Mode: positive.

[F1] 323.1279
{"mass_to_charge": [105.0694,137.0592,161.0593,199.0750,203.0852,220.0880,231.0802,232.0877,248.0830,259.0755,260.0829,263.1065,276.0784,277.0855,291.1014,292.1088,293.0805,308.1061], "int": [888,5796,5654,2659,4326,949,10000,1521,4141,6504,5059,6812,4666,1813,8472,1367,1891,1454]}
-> Ion formula C20H19O4+; adduct and structure open. Elutes at 10.1 min.
Assigned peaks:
  105.0694 = C8H9+
  137.0592 = C8H9O2+
  161.0593 = C10H9O2+
  199.0750 = C13H11O2+
  203.0852 = C16H11+
  231.0802 = C17H11O+
  232.0877 = C17H12O+•
  248.0830 = C17H12O2+•
  259.0755 = C18H11O2+
  260.0829 = C18H12O2+•
  263.1065 = C18H15O2+
  277.0855 = C18H13O3+
  291.1014 = C19H15O3+
  292.1088 = C19H16O3+•
  293.0805 = C18H13O4+

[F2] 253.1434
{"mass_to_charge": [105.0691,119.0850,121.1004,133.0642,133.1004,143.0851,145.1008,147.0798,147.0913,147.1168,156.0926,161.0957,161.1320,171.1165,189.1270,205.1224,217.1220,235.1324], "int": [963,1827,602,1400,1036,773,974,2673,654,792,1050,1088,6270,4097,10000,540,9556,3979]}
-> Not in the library, but it fragments like Zaluzanin C, 15-hydroxy (C=C1C(=O)OC2C1CCC(=C)C1CC(O)C(CO)C12) offset by -12.0000 = -C. That gives C14H20O4 ([M+H]+). The link is tentative. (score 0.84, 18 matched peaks). Elutes at 10.1 min.
Assigned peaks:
  105.0691 = C8H9+
  119.0850 = C9H11+
  121.1004 = C9H13+
  133.1004 = C10H13+
  143.0851 = C11H11+
  145.1008 = C11H13+
  147.0798 = C10H11O+
  147.1168 = C11H15+
  161.0957 = C11H13O+
  161.1320 = C12H17+
  171.1165 = C13H15+
  189.1270 = C13H17O+
  205.1224 = C13H17O2+
  217.1220 = C14H17O2+
  235.1324 = C14H19O3+

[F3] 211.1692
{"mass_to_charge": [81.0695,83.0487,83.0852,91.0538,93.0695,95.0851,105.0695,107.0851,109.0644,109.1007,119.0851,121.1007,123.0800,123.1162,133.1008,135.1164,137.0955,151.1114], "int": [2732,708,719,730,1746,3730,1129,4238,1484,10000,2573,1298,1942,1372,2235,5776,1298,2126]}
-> Ion formula C13H23O2+; adduct and structure open. Elutes at 10.1 min.
Assigned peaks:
  81.0695 = C6H9+
  83.0487 = C5H7O+
  83.0852 = C6H11+
  91.0538 = C7H7+
  93.0695 = C7H9+
  95.0851 = C7H11+
  105.0695 = C8H9+
  107.0851 = C8H11+
  109.0644 = C7H9O+
  109.1007 = C8H13+
  121.1007 = C9H13+
  123.0800 = C8H11O+
  123.1162 = C9H15+
  133.1008 = C10H13+
  135.1164 = C10H15+
  137.0955 = C9H13O+
  151.1114 = C10H15O+

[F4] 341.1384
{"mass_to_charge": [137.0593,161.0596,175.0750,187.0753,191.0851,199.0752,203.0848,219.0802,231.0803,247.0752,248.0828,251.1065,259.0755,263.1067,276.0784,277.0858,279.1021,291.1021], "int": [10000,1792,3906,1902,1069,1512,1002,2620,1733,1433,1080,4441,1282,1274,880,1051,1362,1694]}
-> Ion formula C20H21O5+; adduct and structure open. Elutes at 10.1 min.
Assigned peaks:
  137.0593 = C8H9O2+
  161.0596 = C10H9O2+
  175.0750 = C11H11O2+
  187.0753 = C12H11O2+
  191.0851 = C15H11+
  199.0752 = C13H11O2+
  203.0848 = C16H11+
  219.0802 = C16H11O+
  231.0803 = C17H11O+
  247.0752 = C17H11O2+
  248.0828 = C17H12O2+•
  251.1065 = C17H15O2+
  263.1067 = C18H15O2+
  277.0858 = C18H13O3+

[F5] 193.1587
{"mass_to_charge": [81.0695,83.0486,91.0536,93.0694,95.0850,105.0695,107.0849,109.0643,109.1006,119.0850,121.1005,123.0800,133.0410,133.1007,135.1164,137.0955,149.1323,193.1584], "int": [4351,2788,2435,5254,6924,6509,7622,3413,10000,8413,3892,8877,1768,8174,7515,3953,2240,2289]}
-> Ion formula C13H21O+; adduct and structure open. Elutes at 10.1 min.
Assigned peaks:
  81.0695 = C6H9+
  83.0486 = C5H7O+
  91.0536 = C7H7+
  93.0694 = C7H9+
  95.0850 = C7H11+
  105.0695 = C8H9+
  107.0849 = C8H11+
  109.0643 = C7H9O+
  109.1006 = C8H13+
  119.0850 = C9H11+
  121.1005 = C9H13+
  123.0800 = C8H11O+
  133.1007 = C10H13+
  135.1164 = C10H15+
  137.0955 = C9H13O+
  149.1323 = C11H17+
  193.1584 = precursor

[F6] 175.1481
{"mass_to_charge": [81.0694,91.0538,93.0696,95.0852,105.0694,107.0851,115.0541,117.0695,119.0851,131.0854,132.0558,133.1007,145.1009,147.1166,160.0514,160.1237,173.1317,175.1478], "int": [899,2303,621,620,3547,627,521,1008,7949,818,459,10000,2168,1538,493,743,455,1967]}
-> Ion formula C13H19+; adduct and structure open. Elutes at 10.1 min.
Assigned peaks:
  81.0694 = C6H9+
  91.0538 = C7H7+
  93.0696 = C7H9+
  95.0852 = C7H11+
  105.0694 = C8H9+
  107.0851 = C8H11+
  117.0695 = C9H9+
  119.0851 = C9H11+
  131.0854 = C10H11+
  133.1007 = C10H13+
  145.1009 = C11H13+
  147.1166 = C11H15+
  175.1478 = precursor

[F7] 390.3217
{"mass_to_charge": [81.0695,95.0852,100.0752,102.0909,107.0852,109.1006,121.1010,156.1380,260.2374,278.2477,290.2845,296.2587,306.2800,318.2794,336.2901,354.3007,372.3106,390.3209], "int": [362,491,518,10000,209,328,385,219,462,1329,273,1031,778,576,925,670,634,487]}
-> Likely formula C21H43NO5 ([M+H]+, ion C21H44NO5+). Elutes at 10.2 min.
Assigned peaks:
  95.0852 = C7H11+
  100.0752 = C5H10NO+
  102.0909 = C5H12NO+
  260.2374 = C18H30N+
  278.2477 = C18H32NO+
  372.3106 = C21H42NO4+
  390.3209 = precursor

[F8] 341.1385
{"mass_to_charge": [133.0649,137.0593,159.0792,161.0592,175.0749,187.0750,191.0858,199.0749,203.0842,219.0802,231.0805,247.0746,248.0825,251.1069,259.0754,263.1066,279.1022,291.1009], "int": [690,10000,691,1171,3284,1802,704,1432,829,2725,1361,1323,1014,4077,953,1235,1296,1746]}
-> Ion formula C20H21O5+; adduct and structure open. Elutes at 10.2 min.
Assigned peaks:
  133.0649 = C9H9O+
  137.0593 = C8H9O2+
  159.0792 = C11H11O+
  161.0592 = C10H9O2+
  175.0749 = C11H11O2+
  187.0750 = C12H11O2+
  191.0858 = C15H11+
  199.0749 = C13H11O2+
  203.0842 = C16H11+
  219.0802 = C16H11O+
  231.0805 = C17H11O+
  247.0746 = C17H11O2+
  248.0825 = C17H12O2+•
  259.0754 = C18H11O2+
  263.1066 = C18H15O2+
  291.1009 = C19H15O3+
Ranked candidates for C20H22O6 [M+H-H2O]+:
  Dehydrodiconiferyl alcohol, COc1cc(C2Oc3c(OC)cc(C=CCO)cc3C2CO)ccc1O, p=0.10
  COc1cc(C2Oc3cc(C=CCO)cc(OC)c3C2CO)ccc1O, p=0.03
  not listed, p=0.87

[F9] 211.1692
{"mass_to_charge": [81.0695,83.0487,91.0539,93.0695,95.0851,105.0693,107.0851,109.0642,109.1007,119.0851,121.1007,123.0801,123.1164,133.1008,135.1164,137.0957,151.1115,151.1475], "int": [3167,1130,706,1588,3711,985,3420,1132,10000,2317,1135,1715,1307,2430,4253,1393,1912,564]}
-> Ion formula C13H23O2+; adduct and structure open. Elutes at 10.2 min.
Assigned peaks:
  81.0695 = C6H9+
  83.0487 = C5H7O+
  91.0539 = C7H7+
  93.0695 = C7H9+
  95.0851 = C7H11+
  105.0693 = C8H9+
  107.0851 = C8H11+
  109.0642 = C7H9O+
  109.1007 = C8H13+
  121.1007 = C9H13+
  123.0801 = C8H11O+
  123.1164 = C9H15+
  133.1008 = C10H13+
  135.1164 = C10H15+
  137.0957 = C9H13O+
  151.1115 = C10H15O+
  151.1475 = C11H19+

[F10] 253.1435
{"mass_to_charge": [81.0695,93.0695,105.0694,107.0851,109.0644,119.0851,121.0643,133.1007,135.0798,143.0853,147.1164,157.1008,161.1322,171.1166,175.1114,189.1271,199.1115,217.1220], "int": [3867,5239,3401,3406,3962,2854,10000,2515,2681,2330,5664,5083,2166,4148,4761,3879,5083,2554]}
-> Ion formula C14H21O4+; adduct and structure open. Elutes at 10.2 min.
Assigned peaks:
  81.0695 = C6H9+
  93.0695 = C7H9+
  105.0694 = C8H9+
  107.0851 = C8H11+
  109.0644 = C7H9O+
  119.0851 = C9H11+
  121.0643 = C8H9O+
  133.1007 = C10H13+
  135.0798 = C9H11O+
  143.0853 = C11H11+
  147.1164 = C11H15+
  157.1008 = C12H13+
  161.1322 = C12H17+
  171.1166 = C13H15+
  175.1114 = C12H15O+
  189.1271 = C13H17O+
  199.1115 = C14H15O+
  217.1220 = C14H17O2+

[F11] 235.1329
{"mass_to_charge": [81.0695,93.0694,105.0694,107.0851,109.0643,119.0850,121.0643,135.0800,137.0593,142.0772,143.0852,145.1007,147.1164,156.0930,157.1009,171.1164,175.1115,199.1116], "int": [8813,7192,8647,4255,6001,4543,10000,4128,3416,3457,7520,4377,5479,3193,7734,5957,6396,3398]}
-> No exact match. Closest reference: 4-Androsten-11beta-ol-3,17-dione, CC12CC(O)C3C(CCC4=CC(=O)CCC43C)C1CCC2=O ([M+H]+ 303.1955), shifted by -68.0626 (-C5H8). So [M+H]+ of C14H18O3. The formula is firmer than the structure. Elutes at 10.2 min.
Assigned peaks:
  81.0695 = C6H9+
  93.0694 = C7H9+
  105.0694 = C8H9+
  107.0851 = C8H11+
  109.0643 = C7H9O+
  119.0850 = C9H11+
  121.0643 = C8H9O+
  135.0800 = C9H11O+
  143.0852 = C11H11+
  145.1007 = C11H13+
  147.1164 = C11H15+
  157.1009 = C12H13+
  171.1164 = C13H15+
  175.1115 = C12H15O+

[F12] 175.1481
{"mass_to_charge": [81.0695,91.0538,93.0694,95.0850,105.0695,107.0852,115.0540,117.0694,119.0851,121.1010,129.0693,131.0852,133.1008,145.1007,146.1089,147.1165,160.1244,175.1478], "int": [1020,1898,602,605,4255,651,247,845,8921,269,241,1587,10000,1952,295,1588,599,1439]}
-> Ion formula C13H19+; adduct and structure open. Elutes at 10.3 min.
Assigned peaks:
  81.0695 = C6H9+
  91.0538 = C7H7+
  93.0694 = C7H9+
  95.0850 = C7H11+
  105.0695 = C8H9+
  107.0852 = C8H11+
  117.0694 = C9H9+
  119.0851 = C9H11+
  131.0852 = C10H11+
  133.1008 = C10H13+
  145.1007 = C11H13+
  147.1165 = C11H15+
  175.1478 = precursor

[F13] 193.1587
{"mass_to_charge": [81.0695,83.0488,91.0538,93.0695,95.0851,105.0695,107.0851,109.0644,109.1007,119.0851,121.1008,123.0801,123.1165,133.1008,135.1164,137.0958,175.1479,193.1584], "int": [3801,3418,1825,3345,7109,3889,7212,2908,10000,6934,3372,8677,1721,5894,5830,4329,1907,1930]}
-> Ion formula C13H21O+; adduct and structure open. Elutes at 10.3 min.
Assigned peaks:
  81.0695 = C6H9+
  83.0488 = C5H7O+
  91.0538 = C7H7+
  93.0695 = C7H9+
  95.0851 = C7H11+
  105.0695 = C8H9+
  107.0851 = C8H11+
  109.0644 = C7H9O+
  109.1007 = C8H13+
  119.0851 = C9H11+
  121.1008 = C9H13+
  123.0801 = C8H11O+
  123.1165 = C9H15+
  133.1008 = C10H13+
  135.1164 = C10H15+
  137.0958 = C9H13O+
  175.1479 = C13H19+
  193.1584 = precursor

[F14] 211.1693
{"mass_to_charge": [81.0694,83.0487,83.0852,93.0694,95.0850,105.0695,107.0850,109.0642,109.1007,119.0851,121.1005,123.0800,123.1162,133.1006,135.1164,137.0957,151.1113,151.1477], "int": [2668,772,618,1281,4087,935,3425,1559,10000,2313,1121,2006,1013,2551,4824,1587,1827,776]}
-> Ion formula C13H23O2+; adduct and structure open. Elutes at 10.3 min.
Assigned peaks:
  81.0694 = C6H9+
  83.0487 = C5H7O+
  83.0852 = C6H11+
  93.0694 = C7H9+
  95.0850 = C7H11+
  105.0695 = C8H9+
  107.0850 = C8H11+
  109.0642 = C7H9O+
  109.1007 = C8H13+
  121.1005 = C9H13+
  123.0800 = C8H11O+
  123.1162 = C9H15+
  133.1006 = C10H13+
  135.1164 = C10H15+
  137.0957 = C9H13O+
  151.1113 = C10H15O+
  151.1477 = C11H19+

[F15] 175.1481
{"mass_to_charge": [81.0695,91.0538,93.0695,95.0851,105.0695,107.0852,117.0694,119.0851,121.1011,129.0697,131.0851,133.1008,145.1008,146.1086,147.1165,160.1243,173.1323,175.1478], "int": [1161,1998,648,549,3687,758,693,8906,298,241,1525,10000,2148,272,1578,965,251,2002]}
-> Ion formula C13H19+; adduct and structure open. Elutes at 10.3 min.
Assigned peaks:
  81.0695 = C6H9+
  91.0538 = C7H7+
  93.0695 = C7H9+
  95.0851 = C7H11+
  105.0695 = C8H9+
  107.0852 = C8H11+
  117.0694 = C9H9+
  119.0851 = C9H11+
  131.0851 = C10H11+
  133.1008 = C10H13+
  145.1008 = C11H13+
  147.1165 = C11H15+
  175.1478 = precursor

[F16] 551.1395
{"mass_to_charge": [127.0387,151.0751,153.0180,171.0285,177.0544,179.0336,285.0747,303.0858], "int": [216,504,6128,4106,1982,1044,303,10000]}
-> Likely formula C25H26O14 ([M+H]+, ion C25H27O14+). Class: Flavonoids. Elutes at 10.3 min.
Assigned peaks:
  151.0751 = C9H11O2+
  153.0180 = C7H5O4+
  171.0285 = C7H7O5+
  177.0544 = C10H9O3+
  179.0336 = C9H7O4+
  303.0858 = C16H15O6+
Ranked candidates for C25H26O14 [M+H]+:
  COc1ccc(C2CC(=O)c3c(O)cc(OC4OC(COC(=O)CC(=O)O)C(O)C(O)C4O)cc3O2)cc1O (in silico), p=0.19
  not listed, p=0.81

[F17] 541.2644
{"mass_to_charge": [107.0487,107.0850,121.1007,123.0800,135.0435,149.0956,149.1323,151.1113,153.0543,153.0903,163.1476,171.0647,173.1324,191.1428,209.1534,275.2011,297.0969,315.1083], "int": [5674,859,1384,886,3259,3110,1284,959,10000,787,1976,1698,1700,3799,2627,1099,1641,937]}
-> Ion formula C27H41O11+; adduct and structure open. Elutes at 10.4 min.
Assigned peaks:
  107.0487 = C7H7O+
  107.0850 = C8H11+
  121.1007 = C9H13+
  123.0800 = C8H11O+
  135.0435 = C8H7O2+
  149.0956 = C10H13O+
  149.1323 = C11H17+
  151.1113 = C10H15O+
  153.0543 = C8H9O3+
  153.0903 = C9H13O2+
  163.1476 = C12H19+
  171.0647 = C8H11O4+
  173.1324 = C13H17+
  191.1428 = C13H19O+
  209.1534 = C13H21O2+

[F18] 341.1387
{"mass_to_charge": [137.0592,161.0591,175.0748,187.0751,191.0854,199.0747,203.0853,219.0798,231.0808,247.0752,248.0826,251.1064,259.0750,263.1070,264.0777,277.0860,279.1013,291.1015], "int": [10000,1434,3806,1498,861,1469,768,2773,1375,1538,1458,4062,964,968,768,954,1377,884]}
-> Ion formula C20H21O5+; adduct and structure open. Elutes at 10.4 min.
Assigned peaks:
  137.0592 = C8H9O2+
  161.0591 = C10H9O2+
  175.0748 = C11H11O2+
  187.0751 = C12H11O2+
  191.0854 = C15H11+
  199.0747 = C13H11O2+
  203.0853 = C16H11+
  219.0798 = C16H11O+
  247.0752 = C17H11O2+
  248.0826 = C17H12O2+•
  251.1064 = C17H15O2+
  259.0750 = C18H11O2+
  277.0860 = C18H13O3+
  279.1013 = C18H15O3+
  291.1015 = C19H15O3+

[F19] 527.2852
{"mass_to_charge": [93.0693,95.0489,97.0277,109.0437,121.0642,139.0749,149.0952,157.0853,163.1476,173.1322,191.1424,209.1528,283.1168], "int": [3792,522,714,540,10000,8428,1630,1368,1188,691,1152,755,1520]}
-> Ion formula C27H43O10+; adduct and structure open. Elutes at 10.4 min.
Assigned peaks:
  93.0693 = C7H9+
  95.0489 = C6H7O+
  97.0277 = C5H5O2+
  121.0642 = C8H9O+
  139.0749 = C8H11O2+
  149.0952 = C10H13O+
  157.0853 = C8H13O3+
  163.1476 = C12H19+
  173.1322 = C13H17+
  191.1424 = C13H19O+
  209.1528 = C13H21O2+
  283.1168 = C14H19O6+

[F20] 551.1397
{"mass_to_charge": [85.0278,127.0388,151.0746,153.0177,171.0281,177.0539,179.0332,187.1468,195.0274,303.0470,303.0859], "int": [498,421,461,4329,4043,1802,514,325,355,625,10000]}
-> Likely formula C25H26O14 ([M+H]+, ion C25H27O14+). Class: Flavonoids. Elutes at 10.4 min.
Assigned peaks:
  85.0278 = C4H5O2+
  127.0388 = C6H7O3+
  151.0746 = C9H11O2+
  153.0177 = C7H5O4+
  171.0281 = C7H7O5+
  177.0539 = C10H9O3+
  179.0332 = C9H7O4+
  303.0859 = C16H15O6+
Ranked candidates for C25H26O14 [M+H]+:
  COc1ccc(C2CC(=O)c3c(O)cc(OC4OC(COC(=O)CC(=O)O)C(O)C(O)C4O)cc3O2)cc1O (in silico), p=0.19
  not listed, p=0.81

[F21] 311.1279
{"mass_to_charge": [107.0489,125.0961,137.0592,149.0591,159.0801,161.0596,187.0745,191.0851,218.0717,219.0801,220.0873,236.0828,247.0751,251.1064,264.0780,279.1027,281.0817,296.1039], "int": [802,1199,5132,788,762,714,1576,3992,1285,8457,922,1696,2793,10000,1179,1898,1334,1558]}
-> Ion formula C19H19O4+; adduct and structure open. Elutes at 10.4 min.
Assigned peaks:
  107.0489 = C7H7O+
  125.0961 = C8H13O+
  137.0592 = C8H9O2+
  149.0591 = C9H9O2+
  159.0801 = C11H11O+
  161.0596 = C10H9O2+
  187.0745 = C12H11O2+
  191.0851 = C15H11+
  218.0717 = C16H10O+•
  219.0801 = C16H11O+
  236.0828 = C16H12O2+•
  247.0751 = C17H11O2+
  251.1064 = C17H15O2+
  264.0780 = C17H12O3+•
  296.1039 = C18H16O4+•

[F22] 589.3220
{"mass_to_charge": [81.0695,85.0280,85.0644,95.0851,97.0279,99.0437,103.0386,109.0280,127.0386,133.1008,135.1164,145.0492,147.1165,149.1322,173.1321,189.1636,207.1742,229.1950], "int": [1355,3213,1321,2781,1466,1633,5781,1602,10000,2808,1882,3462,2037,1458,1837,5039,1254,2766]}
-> Ion formula C29H49O12+; adduct and structure open. Elutes at 10.4 min.
Assigned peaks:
  81.0695 = C6H9+
  85.0280 = C4H5O2+
  85.0644 = C5H9O+
  95.0851 = C7H11+
  97.0279 = C5H5O2+
  99.0437 = C5H7O2+
  103.0386 = C4H7O3+
  109.0280 = C6H5O2+
  127.0386 = C6H7O3+
  133.1008 = C10H13+
  135.1164 = C10H15+
  145.0492 = C6H9O4+
  147.1165 = C11H15+
  149.1322 = C11H17+
  173.1321 = C13H17+
  189.1636 = C14H21+
  207.1742 = C14H23O+
  229.1950 = C17H25+

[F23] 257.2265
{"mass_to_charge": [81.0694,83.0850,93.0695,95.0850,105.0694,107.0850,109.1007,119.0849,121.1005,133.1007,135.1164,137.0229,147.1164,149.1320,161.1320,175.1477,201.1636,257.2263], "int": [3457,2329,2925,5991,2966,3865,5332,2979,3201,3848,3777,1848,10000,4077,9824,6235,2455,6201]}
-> Ion formula C19H29+; adduct and structure open. Class: Steroids and steroid derivatives. Elutes at 10.4 min.
Assigned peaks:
  81.0694 = C6H9+
  83.0850 = C6H11+
  93.0695 = C7H9+
  95.0850 = C7H11+
  105.0694 = C8H9+
  107.0850 = C8H11+
  109.1007 = C8H13+
  119.0849 = C9H11+
  121.1005 = C9H13+
  133.1007 = C10H13+
  135.1164 = C10H15+
  147.1164 = C11H15+
  149.1320 = C11H17+
  161.1320 = C12H17+
  175.1477 = C13H19+
  201.1636 = C15H21+
  257.2263 = precursor
Ranked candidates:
  Androstane-3,17-diol, CC12CCC3C(CCC4CC(O)CCC43C)C1CCC2O as [M+H-2H2O]+, p=0.17
  CC12CCCC1C1CC=C3CC(O)CCC3(C)C1CC2 as [M+H-H2O]+, p=0.09
  CC12CCCC=C1CCC1C2CCC2(C)C(O)CCC12 as [M+H-H2O]+, p=0.09
  not listed, p=0.65

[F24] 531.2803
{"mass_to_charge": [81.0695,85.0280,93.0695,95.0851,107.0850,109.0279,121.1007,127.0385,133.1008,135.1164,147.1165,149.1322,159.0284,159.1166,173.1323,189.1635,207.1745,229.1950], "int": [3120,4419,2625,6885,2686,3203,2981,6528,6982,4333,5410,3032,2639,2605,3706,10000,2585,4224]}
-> Ion formula C26H43O11+; adduct and structure open. Elutes at 10.4 min.
Assigned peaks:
  81.0695 = C6H9+
  85.0280 = C4H5O2+
  93.0695 = C7H9+
  95.0851 = C7H11+
  107.0850 = C8H11+
  109.0279 = C6H5O2+
  121.1007 = C9H13+
  127.0385 = C6H7O3+
  133.1008 = C10H13+
  135.1164 = C10H15+
  147.1165 = C11H15+
  149.1322 = C11H17+
  159.0284 = C6H7O5+
  159.1166 = C12H15+
  173.1323 = C13H17+
  189.1635 = C14H21+
  207.1745 = C14H23O+
  229.1950 = C17H25+

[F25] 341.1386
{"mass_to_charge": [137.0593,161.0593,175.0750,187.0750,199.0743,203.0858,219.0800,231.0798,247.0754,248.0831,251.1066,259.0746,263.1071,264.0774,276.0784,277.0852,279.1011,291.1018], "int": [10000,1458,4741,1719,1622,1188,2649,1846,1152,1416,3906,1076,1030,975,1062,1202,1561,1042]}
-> Ion formula C20H21O5+; adduct and structure open. Elutes at 10.4 min.
Assigned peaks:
  137.0593 = C8H9O2+
  161.0593 = C10H9O2+
  175.0750 = C11H11O2+
  187.0750 = C12H11O2+
  199.0743 = C13H11O2+
  203.0858 = C16H11+
  219.0800 = C16H11O+
  231.0798 = C17H11O+
  247.0754 = C17H11O2+
  248.0831 = C17H12O2+•
  251.1066 = C17H15O2+
  259.0746 = C18H11O2+
  277.0852 = C18H13O3+
  279.1011 = C18H15O3+
Ranked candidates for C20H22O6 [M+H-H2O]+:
  Dehydrodiconiferyl alcohol, COc1cc(C2Oc3c(OC)cc(C=CCO)cc3C2CO)ccc1O, p=0.09
  COc1cc(C2Oc3cc(C=CCO)cc(OC)c3C2CO)ccc1O, p=0.03
  not listed, p=0.88

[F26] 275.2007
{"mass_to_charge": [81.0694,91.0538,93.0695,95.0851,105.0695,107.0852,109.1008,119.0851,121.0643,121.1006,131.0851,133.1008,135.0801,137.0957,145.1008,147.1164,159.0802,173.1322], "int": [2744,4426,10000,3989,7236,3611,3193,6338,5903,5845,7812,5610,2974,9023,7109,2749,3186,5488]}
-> Ion formula C18H27O2+; adduct and structure open. Elutes at 10.5 min.
Assigned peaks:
  81.0694 = C6H9+
  91.0538 = C7H7+
  93.0695 = C7H9+
  95.0851 = C7H11+
  105.0695 = C8H9+
  107.0852 = C8H11+
  109.1008 = C8H13+
  119.0851 = C9H11+
  121.0643 = C8H9O+
  121.1006 = C9H13+
  131.0851 = C10H11+
  133.1008 = C10H13+
  135.0801 = C9H11O+
  137.0957 = C9H13O+
  145.1008 = C11H13+
  147.1164 = C11H15+
  159.0802 = C11H11O+
  173.1322 = C13H17+

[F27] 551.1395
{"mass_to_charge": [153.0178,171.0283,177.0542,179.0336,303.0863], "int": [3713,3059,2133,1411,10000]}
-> Likely formula C25H26O14 ([M+H]+, ion C25H27O14+). Class: Flavonoids. Elutes at 10.5 min.
Assigned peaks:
  153.0178 = C7H5O4+
  171.0283 = C7H7O5+
  177.0542 = C10H9O3+
  179.0336 = C9H7O4+
  303.0863 = C16H15O6+
Ranked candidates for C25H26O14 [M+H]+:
  COc1ccc(C2CC(=O)c3c(O)cc(OC4OC(COC(=O)CC(=O)O)C(O)C(O)C4O)cc3O2)cc1O (in silico), p=0.19
  not listed, p=0.81

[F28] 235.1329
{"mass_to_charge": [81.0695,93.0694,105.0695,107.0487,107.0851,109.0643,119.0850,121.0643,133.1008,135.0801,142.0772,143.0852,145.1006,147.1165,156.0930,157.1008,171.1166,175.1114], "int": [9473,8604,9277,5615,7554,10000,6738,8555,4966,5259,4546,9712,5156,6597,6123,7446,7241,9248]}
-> Ion formula C14H19O3+; adduct and structure open. Elutes at 10.5 min.
Assigned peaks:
  81.0695 = C6H9+
  93.0694 = C7H9+
  105.0695 = C8H9+
  107.0487 = C7H7O+
  107.0851 = C8H11+
  109.0643 = C7H9O+
  119.0850 = C9H11+
  121.0643 = C8H9O+
  133.1008 = C10H13+
  135.0801 = C9H11O+
  142.0772 = C11H10+•
  143.0852 = C11H11+
  145.1006 = C11H13+
  147.1165 = C11H15+
  156.0930 = C12H12+•
  157.1008 = C12H13+
  171.1166 = C13H15+
  175.1114 = C12H15O+

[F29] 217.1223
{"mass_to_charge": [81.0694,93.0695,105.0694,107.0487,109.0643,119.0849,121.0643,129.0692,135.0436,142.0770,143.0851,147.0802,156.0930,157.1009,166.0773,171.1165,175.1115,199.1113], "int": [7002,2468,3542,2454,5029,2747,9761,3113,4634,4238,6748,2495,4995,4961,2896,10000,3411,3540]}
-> Ion formula C14H17O2+; adduct and structure open. Elutes at 10.5 min.
Assigned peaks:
  81.0694 = C6H9+
  93.0695 = C7H9+
  105.0694 = C8H9+
  107.0487 = C7H7O+
  109.0643 = C7H9O+
  119.0849 = C9H11+
  121.0643 = C8H9O+
  129.0692 = C10H9+
  135.0436 = C8H7O2+
  142.0770 = C11H10+•
  143.0851 = C11H11+
  147.0802 = C10H11O+
  156.0930 = C12H12+•
  157.1009 = C12H13+
  166.0773 = C13H10+•
  171.1165 = C13H15+
  175.1115 = C12H15O+
  199.1113 = C14H15O+

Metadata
Sample origin: Sorghum bicolor
Acquired on: Orbitrap Fusion
Strain: accession PI29
Method: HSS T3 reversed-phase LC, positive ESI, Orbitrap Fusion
Material: root
Study: Sorghum Root Metabolomics
